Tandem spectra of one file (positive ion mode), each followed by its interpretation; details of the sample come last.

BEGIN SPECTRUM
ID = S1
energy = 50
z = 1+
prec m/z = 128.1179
44.050(0.31) = C2H6N+ (C4H8N2 lost)
70.065(0.95) = C4H8N+ (C2H6N2 lost)
107.903(0.30)
111.092(1.00) = C6H11N2+ (NH3 lost)
END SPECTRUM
Ion formula C6H14N3+; adduct and structure open. Observed at 2.7 min.

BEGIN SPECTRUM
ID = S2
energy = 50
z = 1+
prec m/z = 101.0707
43.018(0.09) = C2H3O+ (C2H6N2 lost)
52.932(0.07)
59.060(1.00) = C2H7N2+ (C2H2O lost)
101.071(0.08) = C4H9N2O+ precursor
END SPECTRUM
Ion formula C4H9N2O+; adduct and structure open. Observed at 2.7 min.

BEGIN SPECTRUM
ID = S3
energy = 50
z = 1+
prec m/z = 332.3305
58.065(0.42) = C3H8N+
91.054(1.00) = C7H7+
240.268(0.26) = C16H34N+ (C7H8 lost)
332.331(0.73) = C23H42N+ precursor
END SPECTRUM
[M]+ of C23H42N: Benzyl-dimethyl-tetradecylammonium, CCCCCCCCCCCCCC[N+](C)(C)Cc1ccccc1, or an isomer much like it. Likely class: Benzene and substituted derivatives. Observed at 2.7 min.
Chance of each structure for C23H42N [M]+: Benzyl-dimethyl-tetradecylammonium, CCCCCCCCCCCCCC[N+](C)(C)Cc1ccccc1, p=0.97; none of these, p=0.03

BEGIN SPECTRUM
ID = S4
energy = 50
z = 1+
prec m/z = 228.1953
81.070(1.00) = C6H9+
109.101(0.91) = C8H13+
204.777(0.72)
END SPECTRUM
Ion formula C13H26NO2+; adduct and structure open. Observed at 2.7 min.

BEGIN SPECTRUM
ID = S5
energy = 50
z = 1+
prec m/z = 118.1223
42.034(0.02)
44.049(0.12) = C2H6N+ (C4H10O lost)
45.033(0.04) = C2H5O+ (C4H11N lost)
46.065(0.01)
58.065(0.02)
59.073(0.02)
72.081(0.21) = C4H10N+ (C2H6O lost)
74.096(0.06) = C4H12N+ (C2H4O lost)
90.091(0.01)
100.112(0.33) = C6H14N+ (H2O lost)
118.123(1.00) = C6H16NO+ precursor
END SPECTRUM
Putatively N,N-Diethylethanolamine (C6H15NO, [M+H]+): CCN(CC)CCO. Belongs to Organic nitrogen compounds / Organonitrogen compounds. Observed at 2.7 min.

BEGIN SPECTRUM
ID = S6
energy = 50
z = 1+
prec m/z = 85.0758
42.034(0.38) = C2H4N+ (C2H5N lost)
44.049(1.00) = C2H6N+ (C2H3N lost)
50.935(0.13)
85.076(0.43) = C4H9N2+ precursor
END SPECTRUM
Ion formula C4H9N2+; adduct and structure open. Observed at 2.7 min.

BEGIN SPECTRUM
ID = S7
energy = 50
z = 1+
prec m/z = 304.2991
58.065(0.39) = C3H8N+
91.054(1.00) = C7H7+
203.970(0.02)
208.765(0.02)
212.237(0.23) = C14H30N+ (C7H8 lost)
273.342(0.03)
304.299(0.58) = C21H38N+ precursor
END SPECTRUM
[M]+ of C21H38N: Benzododecinium, CCCCCCCCCCCC[N+](C)(C)Cc1ccccc1, or an isomer much like it. Observed at 2.7 min.
Chance of each structure for C21H38N [M]+: Benzododecinium, CCCCCCCCCCCC[N+](C)(C)Cc1ccccc1, p=0.97; none of these, p=0.03

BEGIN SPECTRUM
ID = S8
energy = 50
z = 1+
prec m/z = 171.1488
46.065(1.00) = C2H8N+
55.054(0.53) = C4H7+
72.044(0.87) = C3H6NO+ (C6H13N lost)
83.085(0.28) = C6H11+ (*C1CCCCC1)
89.071(0.73) = C3H9N2O+ (C6H10 lost)
152.101(0.23)
171.150(0.59) = C9H19N2O+ precursor
END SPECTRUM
[M+H]+ of C9H18N2O: 3-Cyclohexyl-1,1-dimethylurea, CN(C)C(=O)NC1CCCCC1. Likely class: Organic carbonic acids and derivatives. Observed at 2.7 min.
Chance of each structure for C9H18N2O [M+H]+: 3-Cyclohexyl-1,1-dimethylurea, CN(C)C(=O)NC1CCCCC1, p=0.92; none of these, p=0.08

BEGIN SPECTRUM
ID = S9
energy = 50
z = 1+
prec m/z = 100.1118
46.997(0.13)
55.054(0.15) = C4H7+ (C2H7N lost)
83.086(0.17) = C6H11+ (NH3 lost)
100.112(1.00) = C6H14N+ precursor
END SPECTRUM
Ion formula C6H14N+; adduct and structure open. Observed at 2.7 min.

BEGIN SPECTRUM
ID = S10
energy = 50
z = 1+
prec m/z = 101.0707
59.060(1.00) = C2H7N2+ (C2H2O lost)
60.044(0.08) = C2H6NO+ (C2H3N lost)
66.978(0.05)
101.071(0.08) = C4H9N2O+ precursor
END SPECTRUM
Ion formula C4H9N2O+; adduct and structure open. Observed at 2.7 min.

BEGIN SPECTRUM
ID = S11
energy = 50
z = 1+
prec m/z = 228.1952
67.054(0.68) = C5H7+
81.070(0.78) = C6H9+
95.086(1.00) = C7H11+
114.047(0.54)
END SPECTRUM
Ion formula C13H26NO2+; adduct and structure open. Observed at 2.8 min.

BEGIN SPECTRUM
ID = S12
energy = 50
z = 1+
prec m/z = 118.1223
44.049(0.17) = C2H6N+ (C4H10O lost)
45.033(0.07) = C2H5O+ (C4H11N lost)
55.054(0.04)
58.065(0.08)
59.073(0.15)
72.081(0.42) = C4H10N+ (C2H6O lost)
74.096(0.09) = C4H12N+ (C2H4O lost)
100.112(0.44) = C6H14N+ (H2O lost)
118.123(1.00) = C6H16NO+ precursor
END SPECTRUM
N,N-Diethylethanolamine, C6H15NO, [M+H]+, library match (level 2). SMILES CCN(CC)CCO. Observed at 2.8 min.

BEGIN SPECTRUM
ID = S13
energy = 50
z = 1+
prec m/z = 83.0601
40.906(0.02)
42.034(1.00) = C2H4N+ (C2H3N lost)
44.014(0.02)
83.060(0.27) = C4H7N2+ precursor
END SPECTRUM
Ion formula C4H7N2+; adduct and structure open. Observed at 2.8 min.

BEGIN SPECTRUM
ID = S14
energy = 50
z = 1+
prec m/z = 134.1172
86.096(1.00) = C5H12N+ (CH4O2 lost)
116.107(0.03)
134.117(0.69) = C6H16NO2+ precursor
END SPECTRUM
Ion formula C6H16NO2+; adduct and structure open. Likely class: Organonitrogen compounds. Observed at 2.8 min.

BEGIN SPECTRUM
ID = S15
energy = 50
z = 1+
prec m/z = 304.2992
58.065(0.35) = C3H8N+
91.054(1.00) = C7H7+
191.022(0.02)
212.237(0.23) = C14H30N+ (C7H8 lost)
304.300(0.46) = C21H38N+ precursor
END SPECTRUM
[M]+ of C21H38N: Benzododecinium, CCCCCCCCCCCC[N+](C)(C)Cc1ccccc1, or an isomer much like it. Observed at 2.8 min.
Chance of each structure for C21H38N [M]+: Benzododecinium, CCCCCCCCCCCC[N+](C)(C)Cc1ccccc1, p=0.97; none of these, p=0.03

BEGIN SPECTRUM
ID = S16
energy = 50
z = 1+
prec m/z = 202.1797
57.070(0.09) = C4H9+
62.060(0.50) = C2H8NO+
84.081(0.07) = C5H10N+ tetrahydropyridinium (piperidine type)
85.065(0.15) = C5H9O+
99.928(0.04)
102.091(1.00) = C5H12NO+
123.117(0.08) = C9H15+ (C2H9NO2 lost)
202.180(0.69) = C11H24NO2+ precursor
END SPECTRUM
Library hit: 4-Hydroxy-1-(2-hydroxyethyl)-2,2,6,6-tetramethylpiperidine; C11H23NO2; [M+H]+; C1(O)CC(C)(C)N(CCO)C(C)(C)C1. Observed at 2.8 min.

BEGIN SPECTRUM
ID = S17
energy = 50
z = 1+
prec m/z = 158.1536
58.065(0.58) = C3H8N+
77.951(0.13)
89.069(0.12)
158.154(1.00) = C9H20NO+ precursor
END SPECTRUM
Ion formula C9H20NO+; adduct and structure open. Observed at 2.8 min.
Chance of each structure for C9H19NO [M+H]+: 2,2,6,6-Tetramethyl-4-piperidinol, CC1(C)CC(O)CC(C)(C)N1, p=0.18; none of these, p=0.82

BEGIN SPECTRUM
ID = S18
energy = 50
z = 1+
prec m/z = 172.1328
65.077(0.48)
67.054(1.00) = C5H7+
109.102(0.84) = C8H13+ (CH5NO2 lost)
118.136(0.49)
126.083(0.49)
END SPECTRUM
Ion formula C9H18NO2+; adduct and structure open. Observed at 2.8 min.

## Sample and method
MS platform: Thermo Orbitrap Exploris 240
Run type: blank
Study: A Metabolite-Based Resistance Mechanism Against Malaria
